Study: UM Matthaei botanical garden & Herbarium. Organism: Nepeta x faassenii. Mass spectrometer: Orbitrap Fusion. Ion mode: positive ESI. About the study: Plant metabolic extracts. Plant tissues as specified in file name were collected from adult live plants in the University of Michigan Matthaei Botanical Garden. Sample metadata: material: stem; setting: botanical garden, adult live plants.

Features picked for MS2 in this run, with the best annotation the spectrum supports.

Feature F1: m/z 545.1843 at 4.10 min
82.924 (24), 203.052 (92, C6H12NaO6+), 336.115 (57), 336.158 (29), 347.095 (496, C12H20NaO10+), 365.105 (175, C12H22NaO11+), 425.503 (23), 527.170 (30), 545.184 (999, C22H34NaO14+ precursor)
Assignment: C22H34NaO14+; most likely C22H34O14 as [M+Na]+. No structure assigned. Estimated probability 0.97.
Possible structures for C22H34O14 [M+Na]+ (probability): 25% CC1CCC2C(C(=O)O)=COC(OC3OC(COC4OC(CO)C(O)C(O)C4O)C(O)C(O)C3O)C12; 4% CC1CCC2C(C(=O)O)=COC(OC3OC(CO)C(O)C(OC4OC(CO)C(O)C(O)C4O)C3O)C12 (in silico); 71% other

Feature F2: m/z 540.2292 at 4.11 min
85.029 (262, C4H5O2+), 97.029 (58, C5H5O2+), 127.039 (132, C6H7O3+), 137.096 (69, C9H13O+), 145.049 (340, C6H9O4+), 163.060 (169, C6H11O5+), 163.075 (212, C10H11O2+), 181.086 (938, C10H13O3+), 199.096 (999, C10H15O4+), 325.129 (102), 343.139 (51, C16H23O8+)
Assignment: C22H38NO14+; most likely C22H34O14 as [M+NH4]+. No structure assigned. Class: Prenol lipids. Estimated probability 0.96.
Possible structures for C22H34O14 [M+NH4]+ (probability): 16% CC1CCC2C(C(=O)OC3OC(CO)C(O)C(O)C3O)=COC(OC3OC(CO)C(O)C(O)C3O)C12; 11% CC1CCC2C(C(=O)O)=COC(OC3OC(COC4OC(CO)C(O)C(O)C4O)C(O)C(O)C3O)C12; 73% other

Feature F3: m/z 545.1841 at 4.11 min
203.052 (81, C6H12NaO6+), 347.094 (505, C12H20NaO10+), 365.105 (223, C12H22NaO11+), 527.174 (31, C22H32NaO13+ loss of H2O), 545.184 (999, C22H34NaO14+ precursor)
Assignment: C22H34NaO14+; most likely C22H34O14 as [M+Na]+. No structure assigned. Estimated probability 1.00.
Possible structures for C22H34O14 [M+Na]+ (probability): 25% CC1CCC2C(C(=O)O)=COC(OC3OC(COC4OC(CO)C(O)C(O)C4O)C(O)C(O)C3O)C12; 4% CC1CCC2C(C(=O)O)=COC(OC3OC(CO)C(O)C(OC4OC(CO)C(O)C(O)C4O)C3O)C12 (in silico); 71% other

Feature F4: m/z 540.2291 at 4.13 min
85.029 (295, C4H5O2+), 91.039 (42, C3H7O3+), 97.029 (68, C5H5O2+), 127.039 (129, C6H7O3+), 137.096 (65, C9H13O+), 145.049 (416, C6H9O4+), 163.060 (156, C6H11O5+), 163.075 (208, C10H11O2+), 181.086 (900, C10H13O3+), 199.096 (999, C10H15O4+), 325.129 (123), 336.084 (50), 336.124 (85), 343.137 (40, C16H23O8+)
Assignment: C22H38NO14+; most likely C22H34O14 as [M+NH4]+. No structure assigned. Class: Prenol lipids. Estimated probability 0.95.
Possible structures for C22H34O14 [M+NH4]+ (probability): 16% CC1CCC2C(C(=O)OC3OC(CO)C(O)C(O)C3O)=COC(OC3OC(CO)C(O)C(O)C3O)C12; 11% CC1CCC2C(C(=O)O)=COC(OC3OC(COC4OC(CO)C(O)C(O)C4O)C(O)C(O)C3O)C12; 73% other

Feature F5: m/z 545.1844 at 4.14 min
347.095 (505, C12H20NaO10+), 365.105 (221, C12H22NaO11+), 527.173 (32, C22H32NaO13+ loss of H2O), 545.184 (999, C22H34NaO14+ precursor)
Assignment: C22H34NaO14+; most likely C22H34O14 as [M+Na]+. No structure assigned. Estimated probability 0.98.
Possible structures for C22H34O14 [M+Na]+ (probability): 25% CC1CCC2C(C(=O)O)=COC(OC3OC(COC4OC(CO)C(O)C(O)C4O)C(O)C(O)C3O)C12; 4% CC1CCC2C(C(=O)O)=COC(OC3OC(CO)C(O)C(OC4OC(CO)C(O)C(O)C4O)C3O)C12 (in silico); 71% other

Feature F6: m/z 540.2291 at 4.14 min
85.029 (277, C4H5O2+), 85.914 (54), 97.029 (105, C5H5O2+), 127.039 (233, C6H7O3+), 137.096 (111, C9H13O+), 145.049 (549, C6H9O4+), 163.060 (213, C6H11O5+), 163.075 (241, C10H11O2+), 181.086 (999, C10H13O3+), 199.096 (979, C10H15O4+), 219.102 (98, C13H15O3+), 325.129 (100), 336.081 (112), 336.117 (110), 336.170 (61), 343.139 (84, C16H23O8+)
Assignment: C22H38NO14+; most likely C22H34O14 as [M+NH4]+. No structure assigned. Class: Prenol lipids. Estimated probability 0.95.
Possible structures for C22H34O14 [M+NH4]+ (probability): 16% CC1CCC2C(C(=O)OC3OC(CO)C(O)C(O)C3O)=COC(OC3OC(CO)C(O)C(O)C3O)C12; 11% CC1CCC2C(C(=O)O)=COC(OC3OC(COC4OC(CO)C(O)C(O)C4O)C(O)C(O)C3O)C12; 73% other

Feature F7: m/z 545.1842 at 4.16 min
100.859 (57), 163.118 (64), 185.963 (73), 347.095 (459, C12H20NaO10+), 365.105 (282, C12H22NaO11+), 383.130 (415, C16H24NaO9+), 545.185 (999, C22H34NaO14+ precursor)
Assignment: The ion is C22H34NaO14+. Estimated probability 0.90.
Possible structures for C22H34O14 [M+Na]+ (probability): 14% CC1CCC2C(C(=O)O)=COC(OC3OC(COC4OC(CO)C(O)C(O)C4O)C(O)C(O)C3O)C12; 7% CC=C1CC(CC(=O)OC)=COC1OC1OC(COC2OC(CO)C(O)C(O)C2O)C(O)C(O)C1O; 79% other

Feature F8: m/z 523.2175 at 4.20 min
93.070 (42, C7H9+), 127.039 (45, C6H7O3+), 135.080 (84, C9H11O+), 137.096 (68, C9H13O+), 163.075 (397, C10H11O2+), 181.086 (999, C10H13O3+), 199.096 (67, C10H15O4+), 325.128 (145, C16H21O7+)
Assignment: The ion is C26H35O11+. Estimated probability 0.99.

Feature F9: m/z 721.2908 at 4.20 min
135.080 (44, C9H11O+), 137.096 (60, C9H13O+), 163.075 (180, C10H11O2+), 181.086 (874, C10H13O3+), 199.096 (999, C10H15O4+), 325.126 (60)
Assignment: The ion is C32H49O18+. Estimated probability 0.97.
Possible structures for C16H24O9 [2M+H]+ (probability): 30% Deoxyloganic acid (Not validated), CC1CCC2C(C(=O)O)=COC(OC3OC(CO)C(O)C(O)C3O)C12; 70% other

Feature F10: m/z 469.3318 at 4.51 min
81.071 (154, C6H9+), 83.050 (348), 95.086 (246, C7H11+), 107.086 (275, C8H11+), 109.102 (257, C8H13+), 119.086 (440, C9H11+), 121.101 (236, C9H13+), 125.096 (164), 133.101 (238, C10H13+), 135.117 (241, C10H15+), 145.101 (262, C11H13+), 147.117 (268, C11H15+), 149.133 (152, C11H17+), 159.117 (287, C12H15+), 161.132 (378, C12H17+), 163.148 (226, C12H19+), 173.132 (269, C13H17+), 175.148 (277, C13H19+), 177.164 (182, C13H21+), 187.148 (451, C14H19+), 189.163 (307, C14H21+), 191.142 (223, C13H19O+), 191.180 (182), 199.148 (335, C15H19+), 201.164 (631, C15H21+), 203.143 (186, C14H19O+), 205.159 (684, C14H21O+), 213.164 (164, C16H21+), 217.159 (372, C15H21O+), 219.175 (660, C15H23O+), 229.159 (161, C16H21O+), 231.174 (182, C16H23O+), 405.315 (536, C29H41O+ loss of CH2O2 + H2O), 423.326 (783), 451.318 (227), 469.331 (999, C30H45O4+ precursor)
Assignment: Level 3: related to the [M+H]+ ion of a known compound, C=C(C)C1CCC2(C(=O)O)CCC3(C)C(CCC4C5(C)CCC(=O)C(C)(C)C5C(O)CC43C)C12, with -H2 (-2.0157 Da). So [M+H]+ of C30H44O4. The formula is firmer than the structure.

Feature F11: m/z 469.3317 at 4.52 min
83.049 (239), 95.086 (329, C7H11+), 105.070 (185, C8H9+), 107.086 (380, C8H11+), 109.101 (249, C8H13+), 119.086 (449, C9H11+), 121.101 (355, C9H13+), 133.101 (365, C10H13+), 135.117 (222, C10H15+), 145.101 (342, C11H13+), 147.117 (324, C11H15+), 149.133 (180, C11H17+), 159.117 (352, C12H15+), 161.132 (299, C12H17+), 173.132 (347, C13H17+), 175.148 (373, C13H19+), 177.164 (188, C13H21+), 185.133 (359, C14H17+), 187.148 (921, C14H19+), 189.164 (383, C14H21+), 191.143 (232, C13H19O+), 199.148 (511, C15H19+), 201.164 (940, C15H21+), 203.143 (299, C14H19O+), 205.159 (733, C14H21O+), 213.164 (394, C16H21+), 217.158 (332, C15H21O+), 219.174 (641, C15H23O+), 231.174 (174, C16H23O+), 249.148 (186), 267.211 (187), 405.314 (999, C29H41O+ loss of CH2O2 + H2O), 407.330 (280, C29H43O+ loss of CH2O3), 423.325 (782), 451.320 (395, C30H43O3+ loss of H2O), 469.331 (932, C30H45O4+ precursor)
Assignment: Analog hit: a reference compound | C=C(C)C1CCC2(C(=O)O)CCC3(C)C(CCC4C5(C)CCC(=O)C(C)(C)C5C(O)CC43C)C12 | [M+H]+ | delta -2.0157 | -H2. Ion C30H45O4+, neutral C30H44O4. Reads as two fewer hydrogens (one more ring or double bond). Treat the relationship as a lead only.

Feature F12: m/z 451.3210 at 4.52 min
81.070 (136, C6H9+), 83.050 (106, C5H7O+), 95.086 (257, C7H11+), 107.086 (210, C8H11+), 109.101 (213, C8H13+), 119.086 (285, C9H11+), 121.101 (187, C9H13+), 125.096 (132, C8H13O+), 133.101 (202, C10H13+), 145.101 (186, C11H13+), 147.117 (144, C11H15+), 149.132 (102), 159.117 (264, C12H15+), 161.132 (170, C12H17+), 171.117 (103, C13H15+), 173.132 (272, C13H17+), 175.148 (251, C13H19+), 177.163 (100, C13H21+), 185.132 (112, C14H17+), 187.148 (555, C14H19+), 189.164 (199, C14H21+), 199.148 (452, C15H19+), 201.164 (488, C15H21+), 205.158 (480, C14H21O+), 213.164 (279, C16H21+), 215.179 (158, C16H23+), 217.159 (140, C15H21O+), 219.175 (106, C15H23O+), 245.153 (112, C16H21O2+), 259.170 (105, C17H23O2+), 336.143 (144), 387.305 (124, C29H39+ loss of CH2O2 + H2O), 405.315 (999, C29H41O+ loss of CH2O2), 407.330 (203, C29H43O+ loss of CO2), 433.309 (197, C30H41O2+ loss of H2O), 451.320 (925, C30H43O3+ precursor)
Assignment: The ion is C30H43O3+. Class: Prenol lipids. Estimated probability 1.00.

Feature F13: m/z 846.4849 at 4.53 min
85.029 (803, C4H5O2+), 97.029 (228, C5H5O2+), 125.096 (182, C8H13O+), 127.039 (342, C6H7O3+), 145.049 (832, C6H9O4+), 149.133 (62, C11H17+), 159.117 (74, C12H15+), 163.060 (215, C6H11O5+), 173.133 (143, C13H17+), 175.148 (135, C13H19+), 177.164 (132, C13H21+), 185.133 (95, C14H17+), 187.148 (450, C14H19+), 189.163 (125, C14H21+), 191.143 (73, C13H19O+), 199.148 (150, C15H19+), 201.164 (362, C15H21+), 203.143 (110, C14H19O+), 203.180 (90, C15H23+), 205.158 (670, C14H21O+), 213.163 (138, C16H21+), 219.174 (151, C15H23O+), 221.153 (79, C14H21O2+), 245.153 (75, C16H21O2+), 247.169 (80, C16H23O2+), 387.303 (103, C29H39+), 405.315 (733, C29H41O+), 407.332 (138, C29H43O+), 421.311 (75, C29H41O2+), 423.325 (487, C29H43O2+), 433.310 (287, C30H41O2+), 439.319 (144, C29H43O3+), 441.334 (149, C29H45O3+), 451.320 (835, C30H43O3+), 469.331 (999, C30H45O4+), 487.342 (62, C30H47O5+)
Assignment: C42H72NO16+; most likely C42H68O16 as [M+NH4]+. No structure assigned. Class: Prenol lipids. Estimated probability 1.00.

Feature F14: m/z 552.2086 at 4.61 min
293.081 (75, C18H13O4+), 297.112 (68, C18H17O4+), 307.097 (117), 325.107 (999, C19H17O5+), 336.135 (56), 343.117 (290, C19H19O6+)
Assignment: C26H34NO12+; most likely C26H30O12 as [M+NH4]+. No structure assigned. Estimated probability 0.97.
Possible structures for C26H30O12 [M+NH4]+ (probability): 6% COc1cc(C2Oc3c(OC)cc(C=CC(=O)OC4OC(CO)C(O)C(O)C4O)cc3C2CO)ccc1O (in silico); 4% Aegineoside, COc1cc(C2Oc3c(OC)cc(C=CC(=O)O)cc3C2CO)ccc1OC1OC(CO)C(O)C(O)C1O; 90% other

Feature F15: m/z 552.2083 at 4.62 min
293.081 (90, C18H13O4+), 297.113 (96, C18H17O4+), 307.096 (112), 325.107 (999, C19H17O5+), 336.102 (46), 336.141 (73), 343.118 (306, C19H19O6+)
Assignment: C26H34NO12+; most likely C26H30O12 as [M+NH4]+. No structure assigned. Estimated probability 0.95.
Possible structures for C26H30O12 [M+NH4]+ (probability): 6% COc1cc(C2Oc3c(OC)cc(C=CC(=O)OC4OC(CO)C(O)C(O)C4O)cc3C2CO)ccc1O (in silico); 4% Aegineoside, COc1cc(C2Oc3c(OC)cc(C=CC(=O)O)cc3C2CO)ccc1OC1OC(CO)C(O)C(O)C1O; 90% other

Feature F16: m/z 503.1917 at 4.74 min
69.034 (52, C4H5O+), 82.912 (44), 85.029 (138, C4H5O2+), 97.029 (53, C5H5O2+), 127.039 (108, C6H7O3+), 137.060 (999, C8H9O2+), 152.120 (53), 161.060 (171, C10H9O2+), 163.075 (131, C10H11O2+), 175.075 (573, C11H11O2+), 187.075 (100, C12H11O2+), 199.075 (174, C13H11O2+), 251.107 (89, C17H15O2+), 259.073 (67), 279.103 (180, C18H15O3+), 291.101 (145, C19H15O3+), 292.110 (64), 308.108 (55), 311.128 (282, C19H19O4+), 323.127 (419, C20H19O4+), 336.079 (52), 336.121 (152, C17H20O7+•)
Assignment: The ion is C26H31O10+. Estimated probability 1.00.

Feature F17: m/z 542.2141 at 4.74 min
138.091 (132, C8H12NO+), 166.086 (999, C9H12NO2+), 283.107 (72, C16H15N2O3+), 301.117 (62), 313.118 (72, C17H17N2O4+), 327.096 (196, C17H15N2O5+), 336.108 (99, C16H18NO7+), 336.148 (184, C20H20N2O3+•), 339.096 (263, C18H15N2O5+), 359.121 (385, C15H21NO9+•), 371.124 (288, C19H19N2O6+), 446.170 (233), 448.186 (67, C25H26N3O5+ loss of C2H6O4), 464.182 (392, C25H26N3O6+ loss of C2H6O3), 492.175 (496, C26H26N3O7+ loss of CH6O2), 506.197 (81), 524.196 (115)
Assignment: C27H32N3O9+; most likely C27H31N3O9 as [M+H]+. No structure assigned. Estimated probability 0.96.

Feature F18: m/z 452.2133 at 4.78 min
55.055 (61, C4H7+), 67.055 (143, C5H7+), 69.034 (58, C4H5O+), 79.055 (88, C6H7+), 81.034 (112, C5H5O+), 81.070 (931, C6H9+), 83.086 (60, C6H11+), 85.029 (360, C4H5O2+), 85.065 (105, C5H9O+), 87.008 (132, C3H3O3+), 91.055 (166, C7H7+), 93.070 (999, C7H9+), 95.050 (71, C6H7O+), 95.086 (506, C7H11+), 97.029 (270, C5H5O2+), 97.065 (74, C6H9O+), 99.045 (70, C5H7O2+), 105.019 (600, C3H5O4+), 105.070 (128, C8H9+), 107.086 (290, C8H11+), 109.029 (164, C6H5O2+), 109.101 (227, C8H13+), 115.039 (62, C5H7O3+), 123.117 (61, C9H15+), 127.039 (692, C6H7O3+), 133.101 (97, C10H13+), 135.117 (975, C10H15+), 137.132 (524, C10H17+), 145.050 (478, C6H9O4+), 152.143 (72, C10H18N+), 159.029 (99, C6H7O5+), 161.044 (74, C6H9O5+), 202.167 (59), 229.755 (51), 231.050 (416, C9H11O7+), 249.060 (160, C9H13O8+)
Assignment: C19H34NO11+; most likely C19H30O11 as [M+NH4]+. No structure assigned. Estimated probability 0.99.
